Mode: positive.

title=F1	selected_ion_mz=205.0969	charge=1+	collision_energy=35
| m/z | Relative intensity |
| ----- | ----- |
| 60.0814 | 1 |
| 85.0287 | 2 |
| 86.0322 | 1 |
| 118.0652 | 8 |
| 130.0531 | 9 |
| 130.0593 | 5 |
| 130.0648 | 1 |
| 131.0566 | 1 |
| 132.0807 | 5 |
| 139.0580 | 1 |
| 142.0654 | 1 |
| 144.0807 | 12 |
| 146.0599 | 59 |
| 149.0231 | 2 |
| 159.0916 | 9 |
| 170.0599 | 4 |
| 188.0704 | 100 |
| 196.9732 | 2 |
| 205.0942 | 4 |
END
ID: The precursor loses H3N (ammonia) to 188.0704. Level 2: Tryptophan | C11H12N2O2 | [M+H]+ | NC(Cc1c[nH]c2ccccc12)C(=O)O Could also be O=C(O)CNCc1c[nH]c2ccccc12. (Organoheterocyclic compounds > Indoles and derivatives). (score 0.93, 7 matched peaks). Eluted at 8.4 min.

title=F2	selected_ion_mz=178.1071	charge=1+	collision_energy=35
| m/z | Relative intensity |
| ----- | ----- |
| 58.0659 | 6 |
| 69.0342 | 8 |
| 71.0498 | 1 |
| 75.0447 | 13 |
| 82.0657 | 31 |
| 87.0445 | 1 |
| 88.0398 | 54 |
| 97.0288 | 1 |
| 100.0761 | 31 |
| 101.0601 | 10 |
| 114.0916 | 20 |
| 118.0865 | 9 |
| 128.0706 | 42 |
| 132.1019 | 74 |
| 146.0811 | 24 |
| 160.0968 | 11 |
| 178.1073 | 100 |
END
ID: C7H16NO4+; most likely C7H15NO4 as [M+H]+. No structure assigned. Likely class: Carboxylic acids and derivatives. Eluted at 8.6 min.

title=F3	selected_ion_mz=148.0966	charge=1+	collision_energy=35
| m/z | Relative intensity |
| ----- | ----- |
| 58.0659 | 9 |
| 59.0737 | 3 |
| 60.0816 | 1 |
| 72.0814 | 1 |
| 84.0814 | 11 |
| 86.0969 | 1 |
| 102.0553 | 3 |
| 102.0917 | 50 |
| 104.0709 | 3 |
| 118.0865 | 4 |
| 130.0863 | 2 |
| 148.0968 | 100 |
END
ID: Main product ions: 102.0917 C5H12NO+, 84.0814 C5H10N+, 58.0659 C3H8N+. The ion is C6H14NO3+. Likely class: Carboxylic acids and derivatives. Eluted at 8.7 min.

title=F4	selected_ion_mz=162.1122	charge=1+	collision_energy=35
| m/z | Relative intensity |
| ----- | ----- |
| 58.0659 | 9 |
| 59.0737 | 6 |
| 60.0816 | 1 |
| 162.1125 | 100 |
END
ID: The ion is C7H16NO3+. Eluted at 8.8 min.

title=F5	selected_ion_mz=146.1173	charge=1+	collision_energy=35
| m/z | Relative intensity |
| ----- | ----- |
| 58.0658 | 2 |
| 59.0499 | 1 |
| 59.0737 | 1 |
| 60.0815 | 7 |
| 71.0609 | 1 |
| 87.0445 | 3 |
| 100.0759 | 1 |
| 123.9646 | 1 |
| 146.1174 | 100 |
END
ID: The ion is C7H16NO2+. Eluted at 8.9 min.
Candidates for C7H16NO2 [M]+, with the chance of each: 1-carboxypropan-2-yl(trimethyl)azanium, CC(CC(=O)O)[N+](C)(C)C: 25% | 2-carboxypropyl(trimethyl)azanium, CC(C[N+](C)(C)C)C(=O)O: 5% | Deoxycarnitine, C[N+](C)(C)CCCC(=O)O: 5% | (2-hydroxy-3-oxobutyl)-trimethylazanium, CC(=O)C(O)C[N+](C)(C)C: 4% | 1-acetyloxyethyl(trimethyl)azanium, CC(=O)OC(C)[N+](C)(C)C: 4% | other: 57%

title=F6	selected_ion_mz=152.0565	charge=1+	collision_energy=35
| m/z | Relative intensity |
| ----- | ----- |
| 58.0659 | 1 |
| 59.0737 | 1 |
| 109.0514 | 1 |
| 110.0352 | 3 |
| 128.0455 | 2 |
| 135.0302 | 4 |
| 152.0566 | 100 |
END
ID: The ion is C5H6N5O+. Likely class: Imidazopyrimidines. Eluted at 9.0 min.

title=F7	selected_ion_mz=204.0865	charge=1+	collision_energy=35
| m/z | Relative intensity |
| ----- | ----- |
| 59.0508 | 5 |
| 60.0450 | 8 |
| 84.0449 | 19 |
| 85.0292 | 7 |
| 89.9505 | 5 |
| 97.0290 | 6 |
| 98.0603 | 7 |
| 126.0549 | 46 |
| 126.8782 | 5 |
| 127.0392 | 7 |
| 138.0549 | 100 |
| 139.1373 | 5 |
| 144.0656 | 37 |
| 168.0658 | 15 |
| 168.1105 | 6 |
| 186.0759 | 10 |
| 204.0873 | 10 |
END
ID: C8H15NO6, seen as [M+H-H2O]+. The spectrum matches N-acetylglucosamine, CC(O)=NC1C(O)OC(CO)C(O)C1O (MSI level 2). Alternative with the same formula: N-Acetyl-D-Mannosamine (CC(=O)NC(C=O)C(O)C(O)C(O)CO). (Organic oxygen compounds > Organooxygen compounds). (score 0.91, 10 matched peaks). Eluted at 9.0 min.

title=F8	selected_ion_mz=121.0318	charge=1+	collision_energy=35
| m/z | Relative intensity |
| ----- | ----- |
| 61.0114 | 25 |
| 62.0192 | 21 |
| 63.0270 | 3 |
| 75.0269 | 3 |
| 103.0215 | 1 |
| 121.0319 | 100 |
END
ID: C4H9O2S+; most likely C4H8O2S as [M+H]+. No structure assigned. Likely class: Carboxylic acids and derivatives. Eluted at 9.0 min.

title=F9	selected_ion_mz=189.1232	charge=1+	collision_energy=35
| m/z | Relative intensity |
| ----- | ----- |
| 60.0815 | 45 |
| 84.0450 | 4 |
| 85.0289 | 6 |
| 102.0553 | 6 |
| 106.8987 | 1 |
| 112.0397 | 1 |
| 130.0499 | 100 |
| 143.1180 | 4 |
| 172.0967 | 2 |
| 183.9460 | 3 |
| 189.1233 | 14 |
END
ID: Fragment formulas: 130.0499 C5H8NO3+, 60.0815 C3H10N+. The ion is C8H17N2O3+. Eluted at 9.1 min.
Candidates, with the chance of each: DIBOA tetrahexose, C[N+](C)(C)C(CCC(N)=O)C(=O)[O-] as [M]+: 30% | C[N+](C)(C)CC(CC(N)=O)C(=O)O as [M]+ (in silico): 4% | other: 66%

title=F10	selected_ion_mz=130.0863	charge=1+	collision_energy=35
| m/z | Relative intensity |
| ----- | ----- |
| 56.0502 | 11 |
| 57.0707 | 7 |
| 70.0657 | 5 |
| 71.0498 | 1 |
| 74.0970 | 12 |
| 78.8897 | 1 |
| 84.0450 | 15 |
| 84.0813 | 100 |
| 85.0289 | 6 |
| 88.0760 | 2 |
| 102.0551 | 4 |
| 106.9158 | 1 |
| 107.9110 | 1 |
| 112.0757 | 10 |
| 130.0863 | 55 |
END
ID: C6H12NO2+; most likely C6H11NO2 as [M+H]+. No structure assigned. Likely class: Carboxylic acids and derivatives. Eluted at 9.2 min.

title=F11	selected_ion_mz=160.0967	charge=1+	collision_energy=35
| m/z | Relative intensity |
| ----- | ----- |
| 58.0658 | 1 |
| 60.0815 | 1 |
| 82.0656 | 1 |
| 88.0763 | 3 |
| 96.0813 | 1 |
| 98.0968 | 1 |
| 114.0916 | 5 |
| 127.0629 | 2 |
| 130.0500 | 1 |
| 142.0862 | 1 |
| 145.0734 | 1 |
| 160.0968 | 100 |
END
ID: The ion is C7H14NO3+. Likely class: Carboxylic acids and derivatives. Eluted at 9.3 min.

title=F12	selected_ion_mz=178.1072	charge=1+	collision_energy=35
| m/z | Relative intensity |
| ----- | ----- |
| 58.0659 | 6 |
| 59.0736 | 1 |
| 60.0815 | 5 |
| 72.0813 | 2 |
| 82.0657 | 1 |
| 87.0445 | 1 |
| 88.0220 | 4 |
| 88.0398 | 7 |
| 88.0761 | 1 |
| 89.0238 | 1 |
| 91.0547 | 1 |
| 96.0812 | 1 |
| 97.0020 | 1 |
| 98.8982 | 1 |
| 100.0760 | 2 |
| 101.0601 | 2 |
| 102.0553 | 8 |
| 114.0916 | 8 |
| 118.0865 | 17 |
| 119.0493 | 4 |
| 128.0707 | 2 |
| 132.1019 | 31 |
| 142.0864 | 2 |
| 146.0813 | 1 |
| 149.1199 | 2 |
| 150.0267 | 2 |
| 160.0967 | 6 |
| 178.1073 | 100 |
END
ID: C7H16NO4+; most likely C7H15NO4 as [M+H]+. No structure assigned. Likely class: Carboxylic acids and derivatives. Eluted at 9.4 min.
Candidates for C7H15NO4 [M+H]+, with the chance of each: CC(CO)NC(C(=O)O)C(C)O: 8% | CC(NC(C)(C)C(=O)O)C(O)O: 7% | 2-[[(2S)-1,1-dihydroxypropan-2-yl]amino]butanoic acid, CCC(NC(C)C(O)O)C(=O)O: 4% | other: 81%

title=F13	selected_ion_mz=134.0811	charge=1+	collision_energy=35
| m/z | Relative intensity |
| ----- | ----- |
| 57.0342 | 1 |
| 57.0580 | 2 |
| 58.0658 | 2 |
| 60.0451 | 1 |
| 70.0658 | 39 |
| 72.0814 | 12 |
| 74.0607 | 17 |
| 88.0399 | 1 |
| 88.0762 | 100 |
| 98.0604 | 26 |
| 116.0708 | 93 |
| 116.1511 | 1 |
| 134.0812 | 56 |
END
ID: Main product ions: 116.0708 C5H10NO2+, 88.0762 C4H10NO+, 70.0658 C4H8N+. C5H12NO3+; most likely C5H11NO3 as [M+H]+. No structure assigned. Likely class: Carboxylic acids and derivatives. Eluted at 9.5 min.
Candidates for C5H11NO3 [M+H]+, with the chance of each: 2-Amino-4-hydroxy-3-methylbutanoic acid, CC(CO)C(N)C(=O)O: 6% | CC(C)(O)C(N)C(=O)O: 6% | CCC(O)C(N)C(=O)O: 4% | other: 84%

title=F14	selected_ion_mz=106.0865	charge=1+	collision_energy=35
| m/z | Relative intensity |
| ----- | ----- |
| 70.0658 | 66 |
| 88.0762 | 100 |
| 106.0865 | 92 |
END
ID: Diethanolamine, OCCNCCO; C4H11NO2, [M+H]+. No standard was run. Likely class: Organonitrogen compounds. Eluted at 9.5 min.
Candidates for C4H11NO2 [M+H]+, with the chance of each: Diethanolamine, OCCNCCO: 95% | other: 5%

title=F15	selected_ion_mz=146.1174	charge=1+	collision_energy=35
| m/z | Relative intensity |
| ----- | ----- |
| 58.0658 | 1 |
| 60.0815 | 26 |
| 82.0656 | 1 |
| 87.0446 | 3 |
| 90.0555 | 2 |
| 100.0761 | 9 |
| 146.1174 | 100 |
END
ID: The ion is C7H16NO2+. Eluted at 9.5 min.
Candidates for C7H16NO2 [M]+, with the chance of each: Acetylcholine, CC(=O)OCC[N+](C)(C)C: 39% | Deoxycarnitine, C[N+](C)(C)CCCC(=O)O: 13% | other: 48%

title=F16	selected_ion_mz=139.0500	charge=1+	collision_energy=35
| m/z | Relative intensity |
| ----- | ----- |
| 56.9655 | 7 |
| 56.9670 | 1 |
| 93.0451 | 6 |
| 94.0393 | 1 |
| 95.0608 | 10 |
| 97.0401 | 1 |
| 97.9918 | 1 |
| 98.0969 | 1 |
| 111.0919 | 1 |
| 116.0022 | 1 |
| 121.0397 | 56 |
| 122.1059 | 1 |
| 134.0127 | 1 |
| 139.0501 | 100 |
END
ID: Assigned ions: 121.0397 C6H5N2O+, 95.0608 C5H7N2+, 93.0451 C5H5N2+. Urocanic acid, O=C(O)C=Cc1cnc[nH]1; C6H6N2O2, [M+H]+. No standard was run. Likely class: Azoles. Eluted at 9.5 min.
Candidates for C6H6N2O2 [M+H]+, with the chance of each: Urocanic acid, O=C(O)C=Cc1cnc[nH]1: 90% | 2-(1H-pyrimidin-6-ylidene)acetic acid, O=C(O)C=C1C=CN=CN1: 4% | other: 6%

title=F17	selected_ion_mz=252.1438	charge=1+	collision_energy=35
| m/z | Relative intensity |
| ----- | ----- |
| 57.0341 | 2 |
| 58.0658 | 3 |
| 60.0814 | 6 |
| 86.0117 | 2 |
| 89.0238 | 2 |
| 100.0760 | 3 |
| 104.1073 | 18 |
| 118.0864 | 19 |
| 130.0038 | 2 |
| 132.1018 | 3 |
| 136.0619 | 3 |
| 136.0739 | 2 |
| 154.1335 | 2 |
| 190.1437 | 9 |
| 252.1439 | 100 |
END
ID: Assigned ions: 190.1437 C9H20NO3+, 132.1018 C6H14NO2+, 118.0864 C5H12NO2+, 104.1073 C5H14NO+, 100.0760 C5H10NO+, 60.0814 C3H10N+. Tentative composition C10H22NO6+. Eluted at 9.6 min.

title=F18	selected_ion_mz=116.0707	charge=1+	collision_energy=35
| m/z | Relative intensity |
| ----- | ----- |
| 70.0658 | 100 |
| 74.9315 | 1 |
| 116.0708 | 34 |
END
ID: The ion is C5H10NO2+. Likely class: Carboxylic acids and derivatives. Eluted at 9.8 min.
Candidates for C5H9NO2 [M+H]+, with the chance of each: Proline, O=C(O)C1CCCN1: 18% | other: 82%

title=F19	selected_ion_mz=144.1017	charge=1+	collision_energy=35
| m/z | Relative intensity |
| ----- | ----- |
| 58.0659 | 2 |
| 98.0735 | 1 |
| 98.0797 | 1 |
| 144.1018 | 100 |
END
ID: The ion is C7H14NO2+. Eluted at 9.9 min.

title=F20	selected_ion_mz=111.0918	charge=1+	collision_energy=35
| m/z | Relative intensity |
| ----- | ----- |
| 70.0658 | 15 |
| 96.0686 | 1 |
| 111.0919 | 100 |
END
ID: The ion is C6H11N2+. Eluted at 10.2 min.

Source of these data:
MS platform: Q Exactive
Study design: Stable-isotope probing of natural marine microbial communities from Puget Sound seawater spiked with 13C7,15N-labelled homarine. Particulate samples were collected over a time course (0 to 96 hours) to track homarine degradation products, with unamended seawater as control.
Method: HILIC positive mode DDA
Time: 48 hours
Setting: Puget Sound seawater, 8 m depth, summer
Treatment: 13C7,15N-labelled homarine
Material: marine particulate matter on filter
Dose: 90 nM
Latitude and longitude as deposited: 48.15 N, 123.01 W
Title: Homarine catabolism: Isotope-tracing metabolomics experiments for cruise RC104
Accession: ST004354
